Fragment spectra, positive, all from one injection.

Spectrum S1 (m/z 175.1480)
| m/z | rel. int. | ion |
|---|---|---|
| 69.070 | 3 | C5H9+ |
| 81.070 | 15 | C6H9+ (C7H10 lost) |
| 93.070 | 4 | C7H9+ (C6H10 lost) |
| 95.086 | 9 | C7H11+ (C6H8 lost) |
| 105.070 | 18 | C8H9+ (C5H10 lost) |
| 107.086 | 8 | C8H11+ (C5H8 lost) |
| 119.086 | 37 | C9H11+ (C4H8 lost) |
| 125.053 | 9 |  |
| 126.955 | 5 |  |
| 128.019 | 5 |  |
| 130.967 | 4 |  |
| 133.101 | 30 | C10H13+ (C3H6 lost) |
| 133.930 | 12 |  |
| 134.057 | 13 |  |
| 143.063 | 18 |  |
| 144.965 | 3 |  |
| 147.117 | 11 | C11H15+ (C2H4 lost) |
| 151.941 | 10 |  |
| 152.018 | 3 |  |
| 157.101 | 5 |  |
| 165.971 | 3 |  |
| 175.148 | 100 | precursor |
Best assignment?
The ion is C13H19+. (p = 1.00). It comes off at 9.4 min.

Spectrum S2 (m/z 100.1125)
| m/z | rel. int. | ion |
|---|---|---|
| 55.055 | 52 | C4H7+ (C2H7N lost) |
| 56.950 | 3 |  |
| 57.045 | 5 |  |
| 58.066 | 5 | C3H8N+ (C3H6 lost) |
| 59.955 | 2 |  |
| 72.081 | 5 | C4H10N+ (C2H4 lost) |
| 76.964 | 3 |  |
| 83.024 | 11 |  |
| 83.086 | 100 | C6H11+ (NH3 lost) |
| 97.059 | 3 |  |
| 100.113 | 61 | precursor |
Best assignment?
The ion is C6H14N+. Class: Organonitrogen compounds. (p = 0.92). It comes off at 9.6 min.

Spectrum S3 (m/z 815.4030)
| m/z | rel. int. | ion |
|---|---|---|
| 289.325 | 1 |  |
| 347.095 | 4 | C12H20NaO10+ |
| 349.111 | 3 | C12H22NaO10+ |
| 489.283 | 23 | C26H42NaO7+ |
| 491.298 | 61 | C26H44NaO7+ |
| 659.332 | 1 |  |
| 815.403 | 100 | precursor |
Best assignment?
C38H64NaO17+; most likely C38H64O17 as [M+Na]+. No structure assigned. Class: Prenol lipids. (p = 0.98). It comes off at 9.7 min.

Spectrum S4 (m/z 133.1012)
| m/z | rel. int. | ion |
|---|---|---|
| 62.996 | 4 |  |
| 69.940 | 4 |  |
| 79.997 | 6 |  |
| 89.003 | 39 |  |
| 90.001 | 13 |  |
| 91.055 | 16 | C7H7+ (C3H6 lost) |
| 98.008 | 6 |  |
| 105.070 | 80 | C8H9+ (C2H4 lost) |
| 117.960 | 6 |  |
| 131.086 | 7 |  |
| 133.101 | 100 | precursor |
What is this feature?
The ion is C10H13+. (p = 1.00). It comes off at 9.4 min.

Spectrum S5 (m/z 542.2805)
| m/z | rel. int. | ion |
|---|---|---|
| 55.955 | 4 |  |
| 57.071 | 23 | C4H9+ |
| 69.034 | 5 | C4H5O+ |
| 71.086 | 15 | C5H11+ |
| 77.892 | 4 |  |
| 85.029 | 8 | C4H5O2+ |
| 85.065 | 13 | C5H9O+ |
| 97.029 | 9 | C5H5O2+ |
| 99.081 | 36 | C6H11O+ |
| 109.029 | 6 | C6H5O2+ |
| 124.881 | 4 |  |
| 127.039 | 45 | C6H7O3+ |
| 181.027 | 4 |  |
| 217.851 | 8 |  |
| 225.113 | 6 | C12H17O4+ |
| 229.107 | 11 | C11H17O5+ |
| 243.123 | 13 | C12H19O5+ |
| 247.117 | 7 |  |
| 261.133 | 4 |  |
| 327.180 | 10 |  |
| 345.191 | 100 | C17H29O7+ |
What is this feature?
C23H44NO13+; most likely C23H40O13 as [M+NH4]+. No structure assigned. Class: Saccharolipids. (p = 0.98). It comes off at 9.6 min.

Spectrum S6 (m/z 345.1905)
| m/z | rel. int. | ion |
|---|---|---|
| 57.071 | 93 | C4H9+ |
| 69.034 | 29 | C4H5O+ |
| 71.086 | 87 | C5H11+ |
| 81.034 | 6 | C5H5O+ |
| 85.065 | 20 | C5H9O+ |
| 97.029 | 3 |  |
| 99.044 | 3 |  |
| 99.081 | 85 | C6H11O+ |
| 109.029 | 6 | C6H5O2+ |
| 127.039 | 100 | C6H7O3+ |
| 145.050 | 2 |  |
| 159.101 | 4 | C8H15O3+ |
| 211.096 | 4 | C11H15O4+ |
| 225.112 | 4 |  |
| 229.107 | 8 | C11H17O5+ |
| 243.123 | 10 | C12H19O5+ |
| 327.179 | 4 |  |
| 345.190 | 10 | precursor |
Best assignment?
The ion is C17H29O7+. (p = 0.96) Possibly an in-source product of S5. It comes off at 9.6 min.

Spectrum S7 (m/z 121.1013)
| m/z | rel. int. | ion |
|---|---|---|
| 67.055 | 20 | C5H7+ (C4H6 lost) |
| 79.055 | 55 | C6H7+ (C3H6 lost) |
| 87.011 | 4 |  |
| 91.055 | 12 | C7H7+ (C2H6 lost) |
| 93.070 | 83 | C7H9+ (C2H4 lost) |
| 105.070 | 17 | C8H9+ (CH4 lost) |
| 112.087 | 4 |  |
| 121.101 | 100 | precursor |
Identity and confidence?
The ion is C9H13+. (p = 1.00). It comes off at 9.3 min.

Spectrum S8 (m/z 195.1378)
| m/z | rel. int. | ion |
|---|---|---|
| 67.055 | 35 | C5H7+ |
| 79.055 | 18 | C6H7+ |
| 81.070 | 93 | C6H9+ |
| 89.060 | 25 |  |
| 91.055 | 19 | C7H7+ |
| 93.070 | 47 | C7H9+ |
| 95.086 | 38 | C7H11+ |
| 107.086 | 32 | C8H11+ (C4H8O2 lost) |
| 109.959 | 48 |  |
| 112.967 | 51 |  |
| 121.101 | 28 | C9H13+ (C3H6O2 lost) |
| 130.967 | 20 |  |
| 133.101 | 40 | C10H13+ (C2H6O2 lost) |
| 135.080 | 21 | C9H11O+ (C3H8O lost) |
| 135.117 | 100 | C10H15+ (C2H4O2 lost) |
| 138.066 | 53 |  |
| 149.133 | 25 | C11H17+ (CH2O2 lost) |
| 153.948 | 18 |  |
| 159.117 | 30 | C12H15+ (2 H2O lost) |
| 176.972 | 23 |  |
| 177.127 | 72 | C12H17O+ (H2O lost) |
| 195.138 | 94 | precursor |
What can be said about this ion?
The ion is C12H19O2+. (p = 1.00). It comes off at 9.5 min.

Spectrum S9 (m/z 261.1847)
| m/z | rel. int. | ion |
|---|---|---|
| 71.086 | 45 | C5H11+ |
| 95.086 | 8 | C7H11+ |
| 97.029 | 34 | C5H5O2+ |
| 99.044 | 13 | C5H7O2+ |
| 99.081 | 60 | C6H11O+ |
| 105.070 | 18 | C8H9+ |
| 107.086 | 10 | C8H11+ |
| 119.086 | 21 | C9H11+ |
| 121.065 | 7 | C8H9O+ |
| 121.101 | 10 | C9H13+ |
| 122.068 | 8 |  |
| 127.039 | 14 |  |
| 133.102 | 9 | C10H13+ |
| 145.049 | 10 |  |
| 145.101 | 8 | C11H13+ |
| 147.117 | 31 | C11H15+ |
| 181.105 | 11 |  |
| 201.163 | 14 | C15H21+ (C2H4O2 lost) |
| 225.163 | 10 | C17H21+ (2 H2O lost) |
| 237.908 | 12 |  |
| 243.174 | 12 | C17H23O+ (H2O lost) |
| 261.185 | 100 | precursor |
Which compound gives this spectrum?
The ion is C17H25O2+. (p = 0.98). It comes off at 9.6 min.

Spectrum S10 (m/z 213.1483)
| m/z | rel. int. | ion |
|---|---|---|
| 67.055 | 12 | C5H7+ |
| 69.071 | 10 | C5H9+ |
| 71.050 | 24 | C4H7O+ |
| 79.055 | 9 | C6H7+ |
| 81.071 | 15 | C6H9+ |
| 85.102 | 7 |  |
| 93.070 | 17 | C7H9+ |
| 95.086 | 22 | C7H11+ |
| 97.065 | 8 | C6H9O+ |
| 107.086 | 13 | C8H11+ |
| 109.102 | 14 | C8H13+ |
| 111.045 | 8 |  |
| 113.096 | 9 |  |
| 129.055 | 10 |  |
| 135.117 | 100 | C10H15+ (C2H6O3 lost) |
| 149.133 | 14 | C11H17+ (CH2O2 + H2O lost) |
| 153.128 | 63 | C10H17O+ (C2H4O2 lost) |
| 159.117 | 10 | C12H15+ (3 H2O lost) |
| 171.138 | 11 |  |
| 177.128 | 13 | C12H17O+ (2 H2O lost) |
| 195.138 | 19 | C12H19O2+ (H2O lost) |
| 213.148 | 22 | precursor |
Which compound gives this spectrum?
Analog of 3-hydroxy-8-undecenoic acid (CCC=CCCCCC(O)CC(=O)O); mass difference +12.0000, +C. (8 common, 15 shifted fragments) Formula C12H20O3, [M+H]+. The link is tentative. It comes off at 9.6 min.

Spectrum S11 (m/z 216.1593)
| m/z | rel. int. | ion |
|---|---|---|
| 69.070 | 5 | C5H9+ |
| 81.070 | 3 |  |
| 93.070 | 2 |  |
| 97.065 | 3 |  |
| 107.086 | 4 | C8H11+ |
| 111.117 | 2 |  |
| 114.092 | 2 |  |
| 126.955 | 3 |  |
| 133.931 | 11 |  |
| 135.117 | 18 | C10H15+ (CH7NO3 lost) |
| 151.941 | 9 |  |
| 152.143 | 15 | C10H18N+ (CH2O2 + H2O lost) |
| 153.128 | 14 | C10H17O+ (CH5NO2 lost) |
| 163.112 | 3 |  |
| 170.154 | 10 | C10H20NO+ (CH2O2 lost) |
| 171.149 | 3 |  |
| 174.956 | 3 |  |
| 174.977 | 13 |  |
| 180.138 | 8 | C11H18NO+ (2 H2O lost) |
| 181.123 | 2 |  |
| 192.987 | 3 |  |
| 198.149 | 100 | C11H20NO2+ (H2O lost) |
Identity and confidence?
C11H22NO3+; most likely C11H21NO3 as [M+H]+. No structure assigned. (p = 0.94). It comes off at 9.7 min.
Structure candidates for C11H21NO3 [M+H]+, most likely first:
- 11-amino-11-oxoundecanoic acid, NC(=O)CCCCCCCCCC(=O)O (in silico), p=0.12
- none of these, p=0.88

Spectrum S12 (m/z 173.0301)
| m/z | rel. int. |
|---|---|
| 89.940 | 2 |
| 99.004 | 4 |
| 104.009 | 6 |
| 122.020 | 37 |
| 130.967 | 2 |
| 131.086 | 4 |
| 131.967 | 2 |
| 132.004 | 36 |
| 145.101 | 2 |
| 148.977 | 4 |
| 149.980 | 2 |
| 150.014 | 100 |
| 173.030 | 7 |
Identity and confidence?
Unassigned. It comes off at 9.6 min.

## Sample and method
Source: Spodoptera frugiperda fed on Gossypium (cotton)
Mass spectrometer: Q Exactive
Preparation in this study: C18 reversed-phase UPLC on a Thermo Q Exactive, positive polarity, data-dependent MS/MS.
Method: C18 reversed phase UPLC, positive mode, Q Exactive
Material: larval faeces
Project: Massive Cotton pos gutcontent faeces
Repository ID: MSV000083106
